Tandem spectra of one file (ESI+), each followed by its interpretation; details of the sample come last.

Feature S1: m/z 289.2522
79.0559 15;
81.0698 17 (C6H9+);
83.0863 11 (C6H11+);
93.0704 20 (C7H9+ (C13H24O lost));
95.0846 19 (C7H11+ (C13H22O lost));
97.0998 9;
105.0717 11;
107.0852 24 (C8H11+ (C12H22O lost));
109.1009 22 (C8H13+ (C12H20O lost));
113.0607 10;
121.0993 32;
123.1158 16 (C9H15+ (C11H18O lost));
131.0823 10;
133.1010 12 (C10H13+ (C10H20O lost));
134.1055 11;
135.1158 17 (C10H15+ (C10H18O lost));
139.1140 9;
145.0982 9;
149.1314 29 (C11H17+ (C9H16O lost));
161.1331 16 (C12H17+ (C8H16O lost));
163.1486 15 (C12H19+ (C8H14O lost));
165.1262 11 (C11H17O+ (C9H16 lost));
173.1309 12;
175.1455 19;
177.1648 11;
190.1688 11;
271.2409 68 (C20H31+ (H2O lost));
289.2536 100 (C20H33O+ (precursor))
ID: Composition C20H33O+; not identified further. RT 4.7 min.

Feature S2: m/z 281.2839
79.0538 7 (C6H7+);
81.0685 39;
83.0856 47 (C6H11+ (C13H26O lost));
85.1032 8;
95.0854 100 (C7H11+ (C12H26O lost));
96.0914 5;
97.1009 45 (C7H13+ (C12H24O lost));
105.0701 11;
109.1005 60 (C8H13+ (C11H24O lost));
111.1170 18 (C8H15+ (C11H22O lost));
121.0976 6;
123.1167 34 (C9H15+ (C10H22O lost));
124.1201 7;
125.1326 14 (C9H17+ (C10H20O lost));
137.0746 9;
138.1387 5;
139.1727 4;
142.1232 6;
151.1475 13 (C11H19+ (C8H18O lost));
165.1660 5;
178.9848 6;
179.1789 5 (C13H23+ (C6H14O lost));
225.2232 8;
229.9048 6;
235.2412 7 (C17H31+ (C2H6O lost));
263.2743 5;
265.2448 6;
281.2835 56 (C19H37O+ (precursor))
ID: Composition C19H37O+; not identified further. RT 5.7 min.

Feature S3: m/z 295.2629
81.0693 2;
87.0435 11 (C4H7O2+);
95.0485 12 (C6H7O+);
113.0593 99 (C6H9O2+ (C13H26 lost));
114.0631 6;
295.2630 100 (C19H35O2+ (precursor))
ID: Composition C19H35O2+; not identified further. RT 5.5 min.

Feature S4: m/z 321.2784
79.0543 4 (C6H7+);
81.0335 3 (C5H5O+);
81.0696 13 (C6H9+);
83.0855 3 (C6H11+);
87.0437 9 (C4H7O2+);
91.0536 3 (C7H7+);
93.0697 6 (C7H9+);
95.0488 2 (C6H7O+);
95.0851 12 (C7H11+);
97.1004 2 (C7H13+);
105.0687 2 (C8H9+);
107.0847 4 (C8H11+);
109.1002 7 (C8H13+);
113.0592 8 (C6H9O2+);
119.0851 3 (C9H11+);
121.1007 5 (C9H13+);
123.1166 4 (C9H15+ (C12H22O2 lost));
133.1008 3 (C10H13+ (C11H24O2 lost));
135.1160 4 (C10H15+ (C11H22O2 lost));
137.1325 3 (C10H17+ (C11H20O2 lost));
147.1163 3 (C11H15+ (C10H22O2 lost));
149.1314 2 (C11H17+ (C10H20O2 lost));
151.1478 2 (C11H19+ (C10H18O2 lost));
161.1325 2 (C12H17+ (C9H20O2 lost));
163.1487 2 (C12H19+ (C9H18O2 lost));
285.2560 2 (C21H33+ (2 H2O lost));
303.2670 5 (C21H35O+ (H2O lost));
321.2780 100 (C21H37O2+ (precursor))
ID: Composition C21H37O2+; not identified further. RT 5.5 min.

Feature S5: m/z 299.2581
81.0697 35 (C6H9+);
83.0851 28 (C6H11+);
95.0853 25 (C7H11+);
97.1007 32 (C7H13+);
107.0849 14 (C8H11+ (C10H24O3 lost));
109.1008 18 (C8H13+ (C10H22O3 lost));
111.1163 21 (C8H15+ (C10H20O3 lost));
121.1013 8 (C9H13+ (C9H22O3 lost));
123.1161 23 (C9H15+ (C9H20O3 lost));
125.1324 15 (C9H17+ (C9H18O3 lost));
133.1003 9 (C10H13+ (C8H22O3 lost));
137.1332 7;
141.1270 90 (C9H17O+ (C9H18O2 lost));
142.1300 8;
147.1167 9 (C11H15+ (C7H20O3 lost));
151.1110 7 (C10H15O+ (C8H20O2 lost));
161.1319 7 (C12H17+ (C6H18O3 lost));
165.1277 10;
167.1423 7 (C11H19O+ (C7H16O2 lost));
179.1422 8;
193.1579 7;
235.2430 10;
245.2260 35 (C18H29+ (3 H2O lost));
253.2523 73 (C17H33O+ (CH2O2 lost));
254.2570 13;
263.2367 33 (C18H31O+ (2 H2O lost));
281.2470 34 (C18H33O2+ (H2O lost));
299.2578 100 (C18H35O3+ (precursor))
ID: Composition C18H35O3+; not identified further. Likely class: Fatty Acyls. RT 5.4 min.

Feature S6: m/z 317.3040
81.0696 31 (C6H9+);
82.0734 3;
83.0847 15 (C6H11+);
85.1009 3;
93.0684 3;
95.0859 42 (C7H11+);
97.1005 12 (C7H13+);
99.1131 3;
109.1013 17 (C8H13+);
111.1174 8 (C8H15+);
123.1158 5 (C9H15+ (C10H26O3 lost));
125.1322 2;
137.1324 11 (C10H17+ (C9H24O3 lost));
151.1472 4;
193.1944 3;
255.2321 100 (C16H31O2+ (C3H10O lost));
256.2368 26;
263.2758 5;
264.2805 3
ID: Ion C19H41O3+, likely [M+H]+ of C19H40O3; structure open. RT 5.7 min.

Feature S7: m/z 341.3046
79.0544 34 (C6H7+);
81.0697 87 (C6H9+);
83.0850 25 (C6H11+);
87.0431 21 (C4H7O2+);
91.0539 19 (C7H7+);
93.0699 49 (C7H9+);
95.0849 100 (C7H11+);
97.1014 14;
105.0455 19;
107.0844 30 (C8H11+);
109.1012 49 (C8H13+);
119.0844 26 (C9H11+);
121.1004 56 (C9H13+);
123.1168 40;
133.1008 22 (C10H13+);
135.1163 71 (C10H15+);
137.1310 15;
147.1155 13 (C11H15+ (C10H26O3 lost));
149.1326 16 (C11H17+ (C10H24O3 lost));
151.1450 15;
161.1305 14;
165.1629 12 (C12H21+ (C9H20O3 lost));
175.1488 13;
191.1775 16;
287.2737 40 (C21H35+ (3 H2O lost));
305.2873 32;
323.2946 79 (C21H39O2+ (H2O lost));
324.3026 19
ID: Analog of heptadeca-6,16-diene-1,2,4-triol (C=CCCCCCCCCC=CCC(O)CC(O)CO); mass difference +56.0626, +C4H8. Formula C21H40O3, [M+H]+. The scaffold is a hypothesis. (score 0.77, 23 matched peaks). RT 5.4 min.

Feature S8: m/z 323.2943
79.0547 14 (C6H7+);
81.0701 53 (C6H9+);
83.0853 30 (C6H11+);
85.1011 9 (C6H13+);
87.0441 35 (C4H7O2+);
91.0536 9 (C7H7+);
93.0695 17 (C7H9+);
95.0859 55 (C7H11+);
97.1013 18 (C7H13+);
101.0602 8 (C5H9O2+);
105.0682 14;
107.0859 10 (C8H11+);
109.1020 20;
121.1003 44 (C9H13+);
123.1169 12 (C9H15+);
133.1003 14 (C10H13+ (C11H26O2 lost));
135.1174 24 (C10H15+ (C11H24O2 lost));
137.1315 8 (C10H17+ (C11H22O2 lost));
147.1185 14;
149.1317 9 (C11H17+ (C10H22O2 lost));
151.1463 9;
165.1648 8;
205.1963 9;
247.2435 8;
287.2738 28 (C21H35+ (2 H2O lost));
288.2768 12;
305.2860 18;
323.2946 100 (C21H39O2+ (precursor))
ID: Composition C21H39O2+; not identified further. Co-elutes with S7, which gives this ion as a fragment: possibly formed in the source. RT 5.3 min.

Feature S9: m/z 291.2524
83.0876 7;
85.1003 18 (C6H13+);
86.0982 4;
89.0596 100;
93.0683 2;
99.1142 7;
107.0704 20 (C4H11O3+ (C12H24O lost));
116.9862 3;
119.0839 5;
133.0856 28;
134.0913 4;
141.1545 8;
151.0967 39 (C6H15O4+ (C10H20 lost));
229.2158 2;
233.0833 3;
289.1374 2;
291.2518 4 (C16H35O4+ (precursor))
ID: Ion C16H35O4+, likely [M+H]+ of C16H34O4; structure open. RT 4.4 min.
Chance of each structure for C16H34O4 [M+H]+: 2-[2-(2-decoxyethoxy)ethoxy]ethanol, CCCCCCCCCCOCCOCCOCCO, p=30% | 2-[2-[2-(8-methylnonoxy)ethoxy]ethoxy]ethanol, CC(C)CCCCCCCOCCOCCOCCO, p=16% | 2-[2-[2-(7-methylnonoxy)ethoxy]ethoxy]ethanol, CCC(C)CCCCCCOCCOCCOCCO, p=6% | 2-[2-[2-(3-methylnonoxy)ethoxy]ethoxy]ethanol, CCCCCCC(C)CCOCCOCCOCCO, p=6% | not listed, p=42%

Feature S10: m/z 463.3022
79.0516 1;
81.0689 1 (C6H9+);
85.0997 1;
89.0599 2;
93.0688 1 (C7H9+);
95.0833 2;
97.0952 1;
109.1018 1 (C8H13+);
111.0401 2;
111.1115 1;
121.1014 1 (C9H13+);
127.0376 1;
127.0766 1;
133.0862 1;
137.1323 1 (C10H17+);
142.0598 1;
149.1336 1;
156.0737 2;
161.1329 1 (C12H17+);
171.0676 1;
177.1092 1;
179.1437 1;
205.1945 2 (C15H25+);
206.1963 1;
255.2311 10 (C16H31O2+);
337.1592 1;
345.2462 1;
463.3032 100 (C25H44NaO6+ (precursor))
ID: Ion C25H44NaO6+, likely [M+Na]+ of C25H44O6; structure open. Another ion of the same compound would help confirm this. RT 4.9 min.

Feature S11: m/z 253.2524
79.0533 2;
81.0704 24 (C6H9+ (C11H24O lost));
83.0848 6 (C6H11+ (C11H22O lost));
85.0613 3;
85.0783 3;
95.0862 18 (C7H11+ (C10H22O lost));
97.1013 11 (C7H13+ (C10H20O lost));
109.1018 17 (C8H13+ (C9H20O lost));
111.1161 9 (C8H15+ (C9H18O lost));
111.9426 3;
112.1194 5;
123.1169 21 (C9H15+ (C8H18O lost));
124.1202 3;
125.1295 4;
137.1327 15 (C10H17+ (C7H16O lost));
141.1262 100 (C9H17O+ (C8H16 lost));
142.1329 7;
165.1681 3;
167.1785 3;
169.1549 6;
170.1578 4;
171.1706 4;
179.1837 5;
184.1756 4;
199.2063 3;
219.2107 3;
235.2404 20;
253.2518 88 (C17H33O+ (precursor))
ID: Composition C17H33O+; not identified further. May be an in-source fragment. RT 5.4 min.

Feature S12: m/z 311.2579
79.0534 21 (C6H7+);
80.0613 8;
81.0700 100 (C6H9+);
82.0741 21;
83.0846 39 (C6H11+);
85.1015 12 (C6H13+);
89.0628 6;
93.0691 23 (C7H9+);
94.0756 6;
95.0845 81 (C7H11+);
97.0623 8;
97.1051 6;
101.0555 9;
107.0846 16 (C8H11+);
109.1009 56 (C8H13+);
121.1015 32 (C9H13+ (C10H22O3 lost));
123.1162 14 (C9H15+ (C10H20O3 lost));
135.1170 37 (C10H15+ (C9H20O3 lost));
136.1190 8;
137.1321 16 (C10H17+ (C9H18O3 lost));
142.1644 7;
149.1301 10;
151.1519 7;
163.1081 8;
233.2253 16 (C17H29+ (C2H6O3 lost));
251.2348 14;
294.2401 9;
309.2006 10
ID: Composition C19H35O3+; not identified further. RT 4.9 min.

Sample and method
Organism: Homo sapiens
Acquired on: maXis
Preparation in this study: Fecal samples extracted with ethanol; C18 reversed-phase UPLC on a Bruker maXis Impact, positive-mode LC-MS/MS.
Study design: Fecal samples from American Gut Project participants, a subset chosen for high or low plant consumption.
This injection: material: feces; extract: ethanol; method: C18 RP-UPLC, Bruker maXis Impact, positive mode
Project: AGP high/low plant consumption subset
